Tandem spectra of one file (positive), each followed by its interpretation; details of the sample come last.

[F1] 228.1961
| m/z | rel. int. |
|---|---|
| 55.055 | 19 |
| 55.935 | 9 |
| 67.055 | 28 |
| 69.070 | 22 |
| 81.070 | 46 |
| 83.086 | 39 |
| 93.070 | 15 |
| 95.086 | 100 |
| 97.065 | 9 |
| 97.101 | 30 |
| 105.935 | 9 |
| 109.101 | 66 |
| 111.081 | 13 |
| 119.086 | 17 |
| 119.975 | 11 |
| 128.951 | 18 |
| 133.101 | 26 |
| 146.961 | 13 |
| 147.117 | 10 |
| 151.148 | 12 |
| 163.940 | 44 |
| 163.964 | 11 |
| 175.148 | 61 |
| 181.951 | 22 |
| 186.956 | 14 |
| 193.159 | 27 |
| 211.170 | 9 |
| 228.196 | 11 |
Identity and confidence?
Composition C13H26NO2+; not identified further. Confidence 1.00. RT 1054 s.
Peak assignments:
  55.055 C4H7+
  67.055 C5H7+
  69.070 C5H9+
  81.070 C6H9+
  83.086 C6H11+
  93.070 C7H9+
  95.086 C7H11+
  97.065 C6H9O+
  97.101 C7H13+
  109.101 C8H13+
  111.081 C7H11O+
  119.086 C9H11+
  133.101 C10H13+ (C3H13NO2 lost)
  147.117 C11H15+ (C2H11NO2 lost)
  151.148 C11H19+ (C2H7NO2 lost)
  175.148 C13H19+ (2 H2O + NH3 lost)
  193.159 C13H21O+ (H2O + NH3 lost)
  211.170 C13H23O2+ (NH3 lost)
  228.196 precursor

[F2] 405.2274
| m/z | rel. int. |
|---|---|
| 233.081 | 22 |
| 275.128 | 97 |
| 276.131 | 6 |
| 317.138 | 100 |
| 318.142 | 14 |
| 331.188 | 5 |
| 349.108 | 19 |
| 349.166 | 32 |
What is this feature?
C23H33O6+; most likely C23H32O6 as [M+H]+. No structure assigned. Class: Benzopyrans. Confidence 0.99. RT 910 s.
Peak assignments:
  233.081 C13H13O4+
  275.128 C16H19O4+
  317.138 C18H21O5+ (C5H12O lost)
  349.166 C19H25O6+ (C4H8 lost)
Possible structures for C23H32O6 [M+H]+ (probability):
  CCCC(CC(=O)OC)c1c(O)c(CC=C(C)C)c(O)c2c1OC(C)C(C)C2=O: 0.16
  CCCC(CC(=O)OC)c1c2c(c(O)c3c1OC(C)C(C)C3=O)CCC(C)(C)O2: 0.08
  something else: 0.76

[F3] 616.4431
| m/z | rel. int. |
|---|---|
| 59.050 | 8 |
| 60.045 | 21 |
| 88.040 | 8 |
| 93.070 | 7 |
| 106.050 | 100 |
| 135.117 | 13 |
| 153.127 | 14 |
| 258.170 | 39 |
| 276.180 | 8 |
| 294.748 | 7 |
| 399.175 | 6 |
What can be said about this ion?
C33H62NO9+; most likely C33H61NO9 as [M+H]+. No structure assigned. Class: Carboxylic acids and derivatives. Confidence 0.96. RT 976 s.
Peak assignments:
  59.050 C3H7O+
  60.045 C2H6NO+
  88.040 C3H6NO2+
  93.070 C7H9+
  106.050 C3H8NO3+
  135.117 C10H15+
  153.127 C10H17O+
  258.170 C13H24NO4+
  276.180 C13H26NO5+
Possible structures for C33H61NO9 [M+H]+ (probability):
  CC(C)CCCCC(O)CC(=O)OC(CCCCC(C)C)CC(=O)OC(CCCCC(C)C)CC(=O)NC(CO)C(=O)O (in silico): 0.18
  CCCCCCCC(O)CC(=O)OC(CCCCCCC)CC(=O)OC(CCCCCCC)CC(=O)NC(CO)C(=O)O (in silico): 0.06
  something else: 0.76

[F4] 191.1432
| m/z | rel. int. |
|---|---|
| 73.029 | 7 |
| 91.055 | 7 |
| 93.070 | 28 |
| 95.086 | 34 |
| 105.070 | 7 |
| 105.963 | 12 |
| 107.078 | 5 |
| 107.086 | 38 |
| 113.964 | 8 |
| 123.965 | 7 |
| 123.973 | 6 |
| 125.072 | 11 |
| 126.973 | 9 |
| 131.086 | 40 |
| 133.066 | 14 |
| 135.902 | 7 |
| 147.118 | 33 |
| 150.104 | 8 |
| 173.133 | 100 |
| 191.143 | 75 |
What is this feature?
Composition C13H19O+; not identified further. Confidence 0.99. RT 1035 s.
Peak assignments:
  91.055 C7H7+
  93.070 C7H9+ (C6H10O lost)
  95.086 C7H11+ (C6H8O lost)
  105.070 C8H9+ (C5H10O lost)
  107.086 C8H11+ (C5H8O lost)
  131.086 C10H11+ (C3H8O lost)
  133.066 C9H9O+ (C4H10 lost)
  147.118 C11H15+ (C2H4O lost)
  173.133 C13H17+ (H2O lost)
  191.143 precursor

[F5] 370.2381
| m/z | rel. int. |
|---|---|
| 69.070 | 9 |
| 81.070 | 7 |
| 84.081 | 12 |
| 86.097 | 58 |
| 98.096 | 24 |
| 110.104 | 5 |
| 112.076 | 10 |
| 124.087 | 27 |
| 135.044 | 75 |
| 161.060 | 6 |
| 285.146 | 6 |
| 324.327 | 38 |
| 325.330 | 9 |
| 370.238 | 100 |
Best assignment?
C23H32NO3+; most likely C23H31NO3 as [M+H]+. No structure assigned. Class: Benzodioxoles. Confidence 0.95. RT 849 s.
Peak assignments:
  69.070 C5H9+
  81.070 C6H9+
  84.081 C5H10N+
  86.097 C5H12N+
  98.096 C6H12N+
  112.076 C6H10NO+
  135.044 C8H7O2+
  161.060 C10H9O2+
  370.238 precursor
Possible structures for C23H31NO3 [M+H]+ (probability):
  O=C(C=CCCCCCCC=Cc1ccc2c(c1)OCO2)N1CCCCC1: 0.47
  something else: 0.53

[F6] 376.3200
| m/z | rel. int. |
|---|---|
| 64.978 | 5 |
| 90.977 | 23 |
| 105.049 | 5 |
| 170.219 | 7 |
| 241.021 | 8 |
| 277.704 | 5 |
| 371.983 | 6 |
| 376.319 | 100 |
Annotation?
Unassigned. RT 994 s.

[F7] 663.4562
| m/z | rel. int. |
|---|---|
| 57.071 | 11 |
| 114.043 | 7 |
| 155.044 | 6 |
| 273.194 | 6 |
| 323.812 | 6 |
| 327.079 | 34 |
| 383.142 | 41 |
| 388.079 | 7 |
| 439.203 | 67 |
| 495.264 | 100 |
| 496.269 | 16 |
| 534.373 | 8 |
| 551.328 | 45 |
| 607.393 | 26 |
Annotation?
Unassigned. RT 1015 s.

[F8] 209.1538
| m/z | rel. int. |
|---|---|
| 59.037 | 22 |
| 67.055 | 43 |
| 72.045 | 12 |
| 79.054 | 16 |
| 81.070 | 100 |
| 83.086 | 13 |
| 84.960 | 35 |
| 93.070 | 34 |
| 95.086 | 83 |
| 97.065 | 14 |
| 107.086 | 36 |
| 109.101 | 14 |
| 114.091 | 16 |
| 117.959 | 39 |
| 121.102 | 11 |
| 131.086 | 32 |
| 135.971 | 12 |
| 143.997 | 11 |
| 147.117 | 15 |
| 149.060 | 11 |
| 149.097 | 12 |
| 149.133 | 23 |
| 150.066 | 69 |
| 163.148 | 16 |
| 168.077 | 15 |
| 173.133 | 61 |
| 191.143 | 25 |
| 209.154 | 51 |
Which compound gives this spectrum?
Composition C13H21O2+; not identified further. Confidence 1.00. RT 1055 s.
Peak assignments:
  67.055 C5H7+
  79.054 C6H7+
  81.070 C6H9+
  83.086 C6H11+
  93.070 C7H9+
  95.086 C7H11+
  97.065 C6H9O+
  107.086 C8H11+
  109.101 C8H13+
  121.102 C9H13+ (C4H8O2 lost)
  131.086 C10H11+ (C3H10O2 lost)
  147.117 C11H15+ (C2H6O2 lost)
  149.097 C10H13O+ (C3H8O lost)
  149.133 C11H17+ (C2H4O2 lost)
  163.148 C12H19+ (CH2O2 lost)
  173.133 C13H17+ (2 H2O lost)
  191.143 C13H19O+ (H2O lost)
  209.154 precursor

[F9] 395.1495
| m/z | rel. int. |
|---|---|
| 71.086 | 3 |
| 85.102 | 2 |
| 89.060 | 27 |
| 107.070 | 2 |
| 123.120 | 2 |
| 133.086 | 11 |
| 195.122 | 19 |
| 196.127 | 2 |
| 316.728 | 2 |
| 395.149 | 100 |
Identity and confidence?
Precursor ion composition C23H23O6+; no structure assigned. RT 857 s.
Peak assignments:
  71.086 C5H11+
  85.102 C6H13+
  107.070 C4H11O3+
  395.149 precursor

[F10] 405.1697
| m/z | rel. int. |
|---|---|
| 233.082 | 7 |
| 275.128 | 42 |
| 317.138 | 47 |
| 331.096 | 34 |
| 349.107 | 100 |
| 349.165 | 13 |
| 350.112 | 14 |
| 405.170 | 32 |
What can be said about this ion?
Level 3: C25H24O5 | [M+H]+ | osajin or isomer | CC(C)=CCc1c2c(c3occ(-c4ccc(O)cc4)c(=O)c3c1O)C=CC(C)(C)O2. Class: Isoflavonoids. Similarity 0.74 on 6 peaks. RT 912 s.
Peak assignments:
  331.096 C21H15O4+ (C4H10O lost)
  349.107 C21H17O5+ (C4H8 lost)
  405.170 precursor

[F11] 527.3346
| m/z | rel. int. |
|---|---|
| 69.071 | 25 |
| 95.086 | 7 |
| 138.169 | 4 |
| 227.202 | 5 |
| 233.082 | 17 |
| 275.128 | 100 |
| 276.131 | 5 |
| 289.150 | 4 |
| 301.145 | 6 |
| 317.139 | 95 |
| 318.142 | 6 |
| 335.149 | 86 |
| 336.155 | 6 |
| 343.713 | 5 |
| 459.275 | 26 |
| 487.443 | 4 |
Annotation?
C32H47O6+; most likely C32H46O6 as [M+H]+. No structure assigned. Confidence 0.93. RT 999 s.
Peak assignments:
  69.071 C5H9+
  95.086 C7H11+
  227.202 C14H27O2+
  233.082 C13H13O4+
  275.128 C16H19O4+
  317.139 C18H21O5+
  335.149 C18H23O6+
  459.275 C27H39O6+ (C5H8 lost)
Possible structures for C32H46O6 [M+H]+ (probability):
  C=C(C)C(CC=C(C)C)CC1(CC=C(C)C)C(=O)C2=C(OC(C)C(C)C2=O)C(C(CCC)CC(=O)O)=C1O: 0.48
  C=C(C)C1C(CC2(CC=C(C)C)C(=O)C(C(CCC)CC(=O)O)=C3OC(C)(C)CC(=O)C3=C2O)CC1(C)C: 0.16
  C=C(C)CCC(CC1(CC=C(C)C)C(=O)C(C(CCC)CC(=O)O)=C(O)C2=C1OC(C)C(C)C2=O)C(=C)C: 0.12
  C=C(C)C1CC(CC2(CC=C(C)C)C(=O)C3=C(OC(C)C(C)C3=O)C(C(CCC)CC(=O)O)=C2O)C1(C)C: 0.05
  something else: 0.19

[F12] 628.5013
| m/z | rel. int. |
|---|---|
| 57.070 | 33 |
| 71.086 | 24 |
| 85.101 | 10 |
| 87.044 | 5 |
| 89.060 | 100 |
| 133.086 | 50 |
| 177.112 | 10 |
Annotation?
C32H70NO10+; most likely C32H66O10 as [M+NH4]+. No structure assigned. Confidence 0.96. RT 923 s.
Peak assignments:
  57.070 C4H9+
  71.086 C5H11+
  85.101 C6H13+
  87.044 C4H7O2+
  89.060 C4H9O2+
  133.086 C6H13O3+
  177.112 C8H17O4+
Possible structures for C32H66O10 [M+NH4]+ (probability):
  CCCCCCCCCCCCCCOCCOCCOCCOCCOCCOCCOCCOCCOCCO: 0.50
  something else: 0.50

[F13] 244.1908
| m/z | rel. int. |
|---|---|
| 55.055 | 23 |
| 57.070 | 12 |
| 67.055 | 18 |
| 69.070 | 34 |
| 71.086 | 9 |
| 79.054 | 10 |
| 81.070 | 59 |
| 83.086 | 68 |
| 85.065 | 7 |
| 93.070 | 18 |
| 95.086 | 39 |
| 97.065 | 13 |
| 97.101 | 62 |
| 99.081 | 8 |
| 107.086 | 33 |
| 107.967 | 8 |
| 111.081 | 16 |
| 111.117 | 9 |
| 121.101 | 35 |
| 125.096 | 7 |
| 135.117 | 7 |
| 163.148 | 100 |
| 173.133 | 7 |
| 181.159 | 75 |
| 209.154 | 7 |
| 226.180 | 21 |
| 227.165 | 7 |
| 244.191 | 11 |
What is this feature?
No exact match. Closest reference: Brassylic acid, O=C(O)CCCCCCCCCCCC(=O)O ([M+H]+ 245.1747), shifted by -0.9840 (+HN -O). That gives C13H25NO3 ([M+H]+). Most simply O replaced by NH (such as acid to amide), position undetermined. Treat the relationship as a lead only. RT 1055 s.
Peak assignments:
  55.055 C4H7+
  57.070 C4H9+
  67.055 C5H7+
  69.070 C5H9+
  71.086 C5H11+
  79.054 C6H7+
  81.070 C6H9+
  83.086 C6H11+
  85.065 C5H9O+
  93.070 C7H9+
  95.086 C7H11+
  97.065 C6H9O+
  97.101 C7H13+
  107.086 C8H11+
  111.081 C7H11O+
  121.101 C9H13+
  125.096 C8H13O+
  135.117 C10H15+
  163.148 C12H19+ (CH7NO3 lost)
  173.133 C13H17+ (H9NO3 lost)
  181.159 C12H21O+ (CH5NO2 lost)
  209.154 C13H21O2+ (H2O + NH3 lost)
  226.180 C13H24NO2+ (H2O lost)
  227.165 C13H23O3+ (NH3 lost)
  244.191 precursor

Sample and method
Acquired on: Q-Exactive plus
Preparation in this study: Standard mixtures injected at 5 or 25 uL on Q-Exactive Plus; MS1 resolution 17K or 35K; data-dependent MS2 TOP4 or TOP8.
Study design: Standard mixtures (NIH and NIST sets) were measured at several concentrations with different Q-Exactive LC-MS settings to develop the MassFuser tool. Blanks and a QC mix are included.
Sample: method: MS1 resolution 17K, TOP8; run type: standard; dose: concentration level 3; material: NIH standard mixture
Data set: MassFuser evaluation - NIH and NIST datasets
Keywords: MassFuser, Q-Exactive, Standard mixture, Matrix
